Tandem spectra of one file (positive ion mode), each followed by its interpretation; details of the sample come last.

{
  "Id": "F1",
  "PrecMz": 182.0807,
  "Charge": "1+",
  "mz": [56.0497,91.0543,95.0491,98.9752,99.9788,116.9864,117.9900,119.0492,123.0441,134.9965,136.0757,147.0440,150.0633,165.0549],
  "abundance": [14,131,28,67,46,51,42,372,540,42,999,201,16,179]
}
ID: Putatively Tyrosine (C9H11NO3, [M+H]+): OC(=O)C(N)Cc1ccc(O)cc1. Class: Carboxylic acids and derivatives. Retention 8.1 min. CE 40.
Peaks:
m/z 91.0543 C7H7+ loss of C2H5NO3
m/z 95.0491 C6H7O+ loss of C3H5NO2
m/z 119.0492 C8H7O+ loss of CH5NO2
m/z 123.0441 C7H7O2+ loss of C2H5NO
m/z 136.0757 C8H10NO+ loss of CH2O2
m/z 147.0440 C9H7O2+ loss of H2O + NH3
m/z 165.0549 C9H9O3+ loss of NH3

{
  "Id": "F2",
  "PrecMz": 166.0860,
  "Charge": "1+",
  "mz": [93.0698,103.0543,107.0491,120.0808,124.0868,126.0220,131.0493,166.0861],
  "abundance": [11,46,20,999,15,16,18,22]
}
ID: [M+H]+ of Phenylalanine (C9H11NO2); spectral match. OC(=O)C(N)Cc1ccccc1. Compound class: Organic acids and derivatives > Carboxylic acids and derivatives. Retention 8.1 min. CE 40.
Peaks:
m/z 93.0698 C7H9+ loss of C2H3NO2
m/z 103.0543 C8H7+ loss of CH5NO2
m/z 107.0491 C7H7O+ loss of C2H5NO
m/z 120.0808 C8H10N+ loss of CH2O2
m/z 131.0493 C9H7O+ loss of H2O + NH3
m/z 166.0861 precursor

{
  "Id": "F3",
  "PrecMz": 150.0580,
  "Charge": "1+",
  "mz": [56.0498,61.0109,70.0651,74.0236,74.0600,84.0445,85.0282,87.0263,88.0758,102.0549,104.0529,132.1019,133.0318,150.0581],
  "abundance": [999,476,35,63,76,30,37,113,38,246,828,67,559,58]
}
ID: Putatively Methionine (C5H11NO2S, [M+H]+): CSCCC(N)C(=O)O. Belongs to Organic acids and derivatives / Carboxylic acids and derivatives. Retention 8.2 min. CE 40.
Peaks:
m/z 56.0498 C3H6N+ loss of C2H6O2S
m/z 61.0109 C2H5S+ loss of C3H7NO2
m/z 74.0236 C2H4NO2+ loss of C3H8S
m/z 74.0600 C3H8NO+ loss of C2H4OS
m/z 84.0445 C4H6NO+ loss of CH6OS
m/z 85.0282 C4H5O2+ loss of CH7NS
m/z 87.0263 C4H7S+ loss of CH5NO2
m/z 102.0549 C4H8NO2+ loss of CH4S
m/z 104.0529 C4H10NS+ loss of CH2O2
m/z 133.0318 C5H9O2S+ loss of NH3
m/z 150.0581 precursor

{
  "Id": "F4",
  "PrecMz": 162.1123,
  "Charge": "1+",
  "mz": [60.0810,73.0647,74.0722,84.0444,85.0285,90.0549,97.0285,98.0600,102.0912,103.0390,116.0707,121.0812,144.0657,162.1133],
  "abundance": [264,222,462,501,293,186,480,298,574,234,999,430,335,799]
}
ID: The ion is C7H16NO3+. Estimated probability 0.99. Retention 8.2 min. CE 40.
Peaks:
m/z 60.0810 C3H10N+
m/z 73.0647 C4H9O+ loss of C3H7NO2
m/z 84.0444 C4H6NO+ loss of C3H10O2
m/z 85.0285 C4H5O2+ loss of C3H11NO
m/z 90.0549 C3H8NO2+ loss of C4H8O
m/z 98.0600 C5H8NO+ loss of C2H8O2
m/z 102.0912 C5H12NO+ loss of C2H4O2
m/z 103.0390 C4H7O3+ loss of C3H9N
m/z 116.0707 C5H10NO2+ loss of C2H6O
m/z 162.1133 precursor

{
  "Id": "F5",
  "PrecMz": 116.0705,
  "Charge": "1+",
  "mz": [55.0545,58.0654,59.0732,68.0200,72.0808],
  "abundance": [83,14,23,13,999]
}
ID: The ion is C5H10NO2+. Estimated probability 1.00. Retention 8.2 min. CE 40.
Peaks:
m/z 55.0545 C4H7+ loss of CH3NO2
m/z 72.0808 C4H10N+ loss of CO2

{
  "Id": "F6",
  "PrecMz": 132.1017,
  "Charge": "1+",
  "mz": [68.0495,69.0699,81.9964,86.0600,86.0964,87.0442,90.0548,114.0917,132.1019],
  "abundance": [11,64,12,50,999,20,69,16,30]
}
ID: Likely formula C6H13NO2 ([M+H]+, ion C6H14NO2+). Likely class: Carboxylic acids and derivatives. Estimated probability 0.96. Retention 8.3 min. CE 40.
Possible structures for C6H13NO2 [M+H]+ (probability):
Leucine, CC(C)CC(N)C(=O)O 0.27
Isoleucine, CCC(C)C(N)C(=O)O 0.06
something else 0.67
Peaks:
m/z 69.0699 C5H9+ loss of CH5NO2
m/z 86.0600 C4H8NO+ loss of C2H6O
m/z 86.0964 C5H12N+ loss of CH2O2
m/z 90.0548 C3H8NO2+ loss of C3H6
m/z 132.1019 precursor

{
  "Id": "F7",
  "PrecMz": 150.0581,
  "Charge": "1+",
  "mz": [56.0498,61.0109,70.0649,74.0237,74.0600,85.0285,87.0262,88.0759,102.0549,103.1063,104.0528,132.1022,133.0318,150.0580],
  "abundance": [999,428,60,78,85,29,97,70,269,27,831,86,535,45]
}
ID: [M+H]+ of Methionine (C5H11NO2S); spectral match. CSCCC(N)C(=O)O. Compound class: Organic acids and derivatives > Carboxylic acids and derivatives. Retention 8.4 min. CE 40.
Peaks:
m/z 56.0498 C3H6N+ loss of C2H6O2S
m/z 61.0109 C2H5S+ loss of C3H7NO2
m/z 74.0237 C2H4NO2+ loss of C3H8S
m/z 74.0600 C3H8NO+ loss of C2H4OS
m/z 85.0285 C4H5O2+ loss of CH7NS
m/z 87.0262 C4H7S+ loss of CH5NO2
m/z 102.0549 C4H8NO2+ loss of CH4S
m/z 104.0528 C4H10NS+ loss of CH2O2
m/z 133.0318 C5H9O2S+ loss of NH3
m/z 150.0580 precursor

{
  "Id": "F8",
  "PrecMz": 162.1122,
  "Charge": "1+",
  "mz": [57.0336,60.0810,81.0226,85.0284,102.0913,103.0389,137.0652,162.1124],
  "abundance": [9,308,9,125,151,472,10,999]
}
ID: The ion is C7H16NO3+. Estimated probability 1.00. Retention 8.4 min. CE 40.
Peaks:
m/z 60.0810 C3H10N+
m/z 85.0284 C4H5O2+ loss of C3H11NO
m/z 102.0913 C5H12NO+ loss of C2H4O2
m/z 103.0389 C4H7O3+ loss of C3H9N
m/z 162.1124 precursor

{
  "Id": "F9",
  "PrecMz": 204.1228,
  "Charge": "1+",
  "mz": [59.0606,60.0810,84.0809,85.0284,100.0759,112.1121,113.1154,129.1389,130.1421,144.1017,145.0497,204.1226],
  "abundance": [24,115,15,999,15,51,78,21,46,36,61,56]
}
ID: The ion is C9H18NO4+. Likely class: Carboxylic acids and derivatives. Estimated probability 1.00. Retention 8.4 min. CE 40.
Peaks:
m/z 60.0810 C3H10N+
m/z 85.0284 C4H5O2+
m/z 112.1121 C7H14N+ loss of C2H4O4
m/z 145.0497 C6H9O4+ loss of C3H9N
m/z 204.1226 precursor

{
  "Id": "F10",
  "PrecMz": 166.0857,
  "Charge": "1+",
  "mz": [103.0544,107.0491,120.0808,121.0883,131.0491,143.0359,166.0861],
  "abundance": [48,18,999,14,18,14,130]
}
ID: Phenylalanine, NC(Cc1ccccc1)C(=O)O; C9H11NO2, [M+H]+. No standard was run. Likely class: Carboxylic acids and derivatives. Estimated probability 0.94. Retention 8.5 min. CE 40.
Possible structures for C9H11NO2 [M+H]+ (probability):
Phenylalanine, NC(Cc1ccccc1)C(=O)O 0.94
something else 0.06
Peaks:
m/z 103.0544 C8H7+ loss of CH5NO2
m/z 120.0808 C8H10N+ phenylalanine immonium
m/z 166.0861 precursor

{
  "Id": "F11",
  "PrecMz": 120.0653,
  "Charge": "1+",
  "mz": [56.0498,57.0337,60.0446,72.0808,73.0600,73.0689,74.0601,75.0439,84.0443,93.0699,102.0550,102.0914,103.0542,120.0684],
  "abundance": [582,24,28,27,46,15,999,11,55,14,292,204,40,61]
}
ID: Likely formula C4H9NO3 ([M+H]+, ion C4H10NO3+). Likely class: Carboxylic acids and derivatives. Estimated probability 0.99. Retention 8.5 min. CE 40.
Possible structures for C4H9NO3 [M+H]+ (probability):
threonine, CC(O)C(N)C(=O)O 0.16
something else 0.84
Peaks:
m/z 56.0498 C3H6N+ loss of CH2O2 + H2O
m/z 74.0601 C3H8NO+ loss of CH2O2
m/z 84.0443 C4H6NO+ loss of 2 H2O
m/z 102.0550 C4H8NO2+ loss of H2O

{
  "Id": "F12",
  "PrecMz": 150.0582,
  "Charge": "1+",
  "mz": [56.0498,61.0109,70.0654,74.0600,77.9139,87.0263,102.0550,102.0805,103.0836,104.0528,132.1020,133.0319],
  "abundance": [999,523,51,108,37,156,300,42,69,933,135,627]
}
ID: [M+H]+ of Methionine (C5H11NO2S); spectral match. CSCCC(N)C(=O)O. Compound class: Organic acids and derivatives / Carboxylic acids and derivatives. Retention 8.5 min. CE 40.
Peaks:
m/z 56.0498 C3H6N+ loss of C2H6O2S
m/z 61.0109 C2H5S+ loss of C3H7NO2
m/z 74.0600 C3H8NO+ loss of C2H4OS
m/z 87.0263 C4H7S+ loss of CH5NO2
m/z 102.0550 C4H8NO2+ loss of CH4S
m/z 104.0528 C4H10NS+ loss of CH2O2
m/z 133.0319 C5H9O2S+ loss of NH3

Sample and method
Species: Mus musculus
Acquired on: Thermo Q Exactive Orbitrap
Sample metadata: time: 2 hours after treatment; dose: 100 mg/kg; material: tumor interstitial fluid (pancreatic ductal adenocarcinoma); treatment: arginase inhibitor CB-1158; chromatography: HILIC; XBridge Amide (100 x 4.6mm,3.5um)
Title: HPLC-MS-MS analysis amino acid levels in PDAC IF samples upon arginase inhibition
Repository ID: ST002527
